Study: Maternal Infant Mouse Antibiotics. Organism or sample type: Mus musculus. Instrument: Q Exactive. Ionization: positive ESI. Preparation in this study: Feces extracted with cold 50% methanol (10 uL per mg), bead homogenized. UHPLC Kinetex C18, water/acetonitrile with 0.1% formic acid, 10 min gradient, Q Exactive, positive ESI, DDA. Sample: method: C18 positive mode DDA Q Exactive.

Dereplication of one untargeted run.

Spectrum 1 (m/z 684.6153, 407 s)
95.0857 / 100.0 = C7H11+
57.0704 / 98.6 = C4H9+
71.0859 / 76.6 = C5H11+
81.0702 / 61.1 = C6H9+
85.1014 / 50.4 = C6H13+
109.1014 / 43.9 = C8H13+
411.3474 / 38.8 = C25H47O4+
67.0547 / 29.9 = C5H7+
467.4101 / 28.5 = C29H55O4+
83.0858 / 28.1 = C6H11+
439.3788 / 25.9 = C27H51O4+
155.1433 / 18.8 = C10H19O+
495.4414 / 18.3 = C31H59O4+ (loss of C10H23NO2)
69.0703 / 16.1 = C5H9+
97.1013 / 15.7 = C7H13+
123.1170 / 15.3 = C9H15+
183.1747 / 11.3 = C12H23O+
412.3508 / 10.0
55.0548 / 9.3 = C4H7+
137.1327 / 8.6 = C10H17+
468.4135 / 7.8
440.3824 / 7.0
Best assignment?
[M+NH4]+ of TG 38:0, C41H78O6 (rule-based lipid annotation).

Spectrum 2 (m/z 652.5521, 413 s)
57.0705 / 100.0 = C4H9+
355.2849 / 94.9 = C21H39O4+
95.0857 / 85.7 = C7H11+
81.0702 / 78.1 = C6H9+
71.0860 / 69.6 = C5H11+
67.0547 / 58.1 = C5H7+
109.1014 / 49.6 = C8H13+
85.1014 / 28.8 = C6H13+
135.1170 / 28.1 = C10H15+
127.1120 / 27.1 = C8H15O+
93.0701 / 23.4 = C7H9+
69.0703 / 22.4 = C5H9+
356.2883 / 21.8
83.0858 / 20.3 = C6H11+
155.1433 / 19.9 = C10H19O+
107.0856 / 17.8 = C8H11+
79.0545 / 16.0 = C6H7+
463.3788 / 15.3 = C29H51O4+ (loss of C10H23NO2)
99.0806 / 15.1 = C6H11O+
381.3002 / 14.7 = C23H41O4+
409.3321 / 13.1 = C25H45O4+
97.1013 / 12.6 = C7H13+
Which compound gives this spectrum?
Ion C39H74NO6+, likely [M+NH4]+ of C39H70O6; structure open. Likely class: Glycerolipids. (p = 0.94)

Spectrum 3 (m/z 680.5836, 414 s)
383.3163 / 100.0 = C23H43O4+
95.0857 / 87.6 = C7H11+
81.0702 / 85.5 = C6H9+
57.0704 / 62.3 = C4H9+
71.0859 / 61.3 = C5H11+
67.0547 / 46.7 = C5H7+
155.1433 / 40.0 = C10H19O+
85.1014 / 35.2 = C6H13+
491.4102 / 35.1 = C31H55O4+ (loss of C10H23NO2)
184.0736 / 33.5
109.1014 / 28.4 = C8H13+
384.3197 / 25.1
69.0703 / 18.0 = C5H9+
93.0701 / 17.8 = C7H9+
135.1171 / 17.0 = C10H15+
83.0858 / 16.9 = C6H11+
381.3008 / 15.0 = C23H41O4+
137.1328 / 13.1 = C10H17+
107.0857 / 12.3 = C8H11+
492.4136 / 12.2
79.0545 / 11.7 = C6H7+
123.1170 / 11.0 = C9H15+
Best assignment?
[M+NH4]+ of TG 38:2, C41H74O6 (rule-based lipid annotation). Sum composition; the individual chains are not resolved.

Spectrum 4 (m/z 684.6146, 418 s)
57.0704 / 100.0 = C4H9+
95.0857 / 98.2 = C7H11+
71.0859 / 85.1 = C5H11+
81.0702 / 68.9 = C6H9+
85.1014 / 50.8 = C6H13+
411.3473 / 49.8 = C25H47O4+
109.1014 / 47.9 = C8H13+
439.3787 / 37.3 = C27H51O4+
467.4100 / 35.1 = C29H55O4+
67.0547 / 26.9 = C5H7+
83.0858 / 26.4 = C6H11+
495.4412 / 23.4 = C31H59O4+ (loss of C10H23NO2)
155.1432 / 19.1 = C10H19O+
279.1230 / 19.0
123.1170 / 18.7 = C9H15+
69.0703 / 18.7 = C5H9+
97.1013 / 16.1 = C7H13+
183.1745 / 13.9 = C12H23O+
412.3507 / 12.7
468.4134 / 11.2
440.3822 / 9.2
496.4448 / 8.9
Best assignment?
triacylglycerol; TG 38:0; C41H78O6; [M+NH4]+.

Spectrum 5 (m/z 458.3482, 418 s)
181.0498 / 100.0 = C9H9O4+
109.0650 / 63.2 = C7H9O+
255.1231 / 22.1
157.0499 / 15.0 = C7H9O4+
199.0603 / 13.7 = C9H11O5+
153.0549 / 10.4 = C8H9O3+
182.0531 / 9.7
137.0600 / 9.2 = C8H9O2+
71.0859 / 8.6 = C5H11+
141.0548 / 8.3 = C7H9O3+
57.0705 / 7.4 = C4H9+
110.0683 / 4.7
81.0702 / 4.5 = C6H9+
155.0705 / 4.2 = C8H11O3+
311.1858 / 3.5
79.0545 / 3.4
256.1264 / 3.2
139.0392 / 3.0
171.0655 / 2.8
159.0656 / 2.3
125.0599 / 2.2
What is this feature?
The ion is C25H48NO6+. (p = 0.94)

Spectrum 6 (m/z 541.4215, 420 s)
264.1234 / 100.0 = C14H18NO4+
192.1385 / 53.7 = C12H18NO+
156.0657 / 39.6 = C7H10NO3+
258.1340 / 34.0 = C12H20NO5+
282.1340 / 32.8 = C14H20NO5+
240.1233 / 32.3 = C12H18NO4+
190.1228 / 25.6 = C12H16NO+
222.1128 / 22.3 = C12H16NO3+
236.1284 / 19.7 = C13H18NO3+
370.2592 / 17.8 = C20H36NO5+ (loss of C10H21NO)
163.1120 / 17.4 = C11H15O+
57.0704 / 16.0 = C4H9+
265.1268 / 15.3
482.3845 / 14.2 = C28H52NO5+ (loss of C2H5NO)
110.0602 / 13.9 = C6H8NO+
218.1178 / 13.8 = C13H16NO2+
128.0708 / 12.5 = C6H10NO2+
338.1966 / 12.1
107.0493 / 12.1 = C7H7O+
165.1276 / 11.9 = C11H17O+
71.0859 / 10.0 = C5H11+
150.0916 / 9.3 = C9H12NO+
What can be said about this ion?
C30H57N2O6+ fits the precursor and fragments; [M+NH4]+ of C30H53NO6. Structure not assigned.

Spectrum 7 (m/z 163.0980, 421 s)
82.0528 / 100.0
123.0793 / 83.6 = C6H9N3+•
81.0450 / 55.0 = C4H5N2+ (loss of C4H6N2)
122.0715 / 50.7 = C6H8N3+ (loss of C2H3N)
54.0344 / 45.3 = C3H4N+ (loss of C5H7N3)
163.0981 / 41.3 = C8H11N4+ precursor
140.0821 / 20.8
83.0242 / 15.6
121.0636 / 10.7 = C6H7N3+•
124.0872 / 10.4 = C6H10N3+ (loss of C2HN)
136.0872 / 6.9 = C7H10N3+ (loss of HCN)
105.0337 / 6.3
124.0826 / 6.0
124.0507 / 4.9
98.0715 / 4.5 = C4H8N3+ (loss of C4H3N)
148.0872 / 4.2
83.0561 / 3.7
83.0607 / 3.1
107.0606 / 2.4
95.0605 / 2.4
Identity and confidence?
The ion is C8H11N4+. (p = 1.00)

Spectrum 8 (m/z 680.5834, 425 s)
383.3161 / 100.0 = C23H43O4+
95.0857 / 92.4 = C7H11+
81.0702 / 88.9 = C6H9+
57.0704 / 67.6 = C4H9+
71.0859 / 62.3 = C5H11+
67.0547 / 50.1 = C5H7+
155.1432 / 37.6 = C10H19O+
85.1014 / 35.6 = C6H13+
491.4102 / 31.1 = C31H55O4+ (loss of C10H23NO2)
109.1013 / 29.0 = C8H13+
384.3195 / 22.6
93.0700 / 20.6 = C7H9+
69.0703 / 20.2 = C5H9+
135.1170 / 18.5 = C10H15+
83.0858 / 18.5 = C6H11+
107.0856 / 15.3 = C8H11+
381.3007 / 15.3 = C23H41O4+
89.0599 / 14.1
79.0545 / 13.9 = C6H7+
137.1327 / 13.5 = C10H17+
121.1013 / 11.7 = C9H13+
97.1014 / 10.6 = C7H13+
Best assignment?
triacylglycerol; TG 38:2; C41H74O6; [M+NH4]+. Only the total of carbons and double bonds is known.

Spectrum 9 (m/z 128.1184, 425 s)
111.0919 / 100.0 = C6H11N2+ (loss of NH3)
70.0656 / 54.0 = C4H8N+ (loss of C2H6N2)
85.0763 / 38.2 = C4H9N2+ (loss of C2H5N)
59.0609 / 19.0 = C2H7N2+ (loss of C4H7N)
128.1184 / 12.9 = C6H14N3+ precursor
60.0449 / 9.1
112.0953 / 6.4
83.0606 / 5.8 = C4H7N2+ (loss of C2H7N)
87.0918 / 3.0
71.0689 / 2.9
86.0797 / 2.7
56.0501 / 2.3
86.0715 / 2.1
84.0810 / 2.1
Annotation?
The ion is C6H14N3+. (p = 1.00).
Chance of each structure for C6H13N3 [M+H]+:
  2-(2-methyl-4,5-dihydroimidazol-1-yl)ethanamine, CC1=NCCN1CCN 0.10
  not listed 0.90

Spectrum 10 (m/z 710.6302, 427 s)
95.0856 / 100.0 = C7H11+
411.3474 / 89.9 = C25H47O4+
57.0705 / 72.0 = C4H9+
81.0702 / 68.8 = C6H9+
71.0859 / 60.1 = C5H11+
109.1014 / 42.8 = C8H13+
67.0547 / 39.2 = C5H7+
85.1014 / 36.2 = C6H13+
83.0858 / 34.7 = C6H11+
69.0703 / 28.0 = C5H9+
493.4257 / 24.1 = C31H57O4+
412.3509 / 22.8
155.1432 / 19.9 = C10H19O+
521.4570 / 19.1 = C33H61O4+ (loss of C10H23NO2)
439.3791 / 18.9 = C27H51O4+
97.1013 / 17.6 = C7H13+
183.1747 / 14.4 = C12H23O+
121.1014 / 13.4 = C9H13+
135.1170 / 12.7 = C10H15+
123.1170 / 12.0 = C9H15+
55.0548 / 11.8 = C4H7+
522.4606 / 9.2
Best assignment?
Lipid: TG 40:1 (C43H80O6, [M+NH4]+).

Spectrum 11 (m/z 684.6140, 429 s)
57.0704 / 100.0 = C4H9+
95.0857 / 95.1 = C7H11+
71.0859 / 81.4 = C5H11+
81.0702 / 72.2 = C6H9+
411.3476 / 51.7 = C25H47O4+
85.1014 / 49.5 = C6H13+
109.1014 / 46.9 = C8H13+
439.3787 / 41.1 = C27H51O4+
467.4100 / 40.9 = C29H55O4+
67.0547 / 27.8 = C5H7+
83.0858 / 24.2 = C6H11+
495.4416 / 22.5 = C31H59O4+ (loss of C10H23NO2)
123.1170 / 21.2 = C9H15+
155.1433 / 19.8 = C10H19O+
69.0702 / 17.7 = C5H9+
97.1013 / 16.0 = C7H13+
468.4139 / 14.9
239.0552 / 13.9
412.3507 / 13.7
137.1326 / 12.7 = C10H17+
183.1748 / 11.5 = C12H23O+
149.0600 / 10.7 = C9H9O2+
Which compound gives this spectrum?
Lipid: TG 38:0 (C41H78O6, [M+NH4]+).

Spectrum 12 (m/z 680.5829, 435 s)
81.0702 / 100.0 = C6H9+
95.0857 / 99.1 = C7H11+
57.0705 / 79.1 = C4H9+
383.3161 / 77.7 = C23H43O4+
71.0859 / 71.4 = C5H11+
67.0547 / 60.5 = C5H7+
109.1014 / 39.5 = C8H13+
85.1014 / 37.7 = C6H13+
155.1433 / 36.4 = C10H19O+
135.1171 / 29.8 = C10H15+
93.0700 / 29.6 = C7H9+
491.4099 / 28.9 = C31H55O4+ (loss of C10H23NO2)
69.0704 / 27.4 = C5H9+
107.0857 / 23.2 = C8H11+
83.0858 / 22.9 = C6H11+
384.3198 / 22.6
381.3004 / 22.3 = C23H41O4+
79.0545 / 18.2 = C6H7+
55.0548 / 14.6 = C4H7+
123.1171 / 13.6 = C9H15+
137.1327 / 13.5 = C10H17+
121.1014 / 13.1 = C9H13+
Identity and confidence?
Lipid: TG 38:2 (C41H74O6, [M+NH4]+).
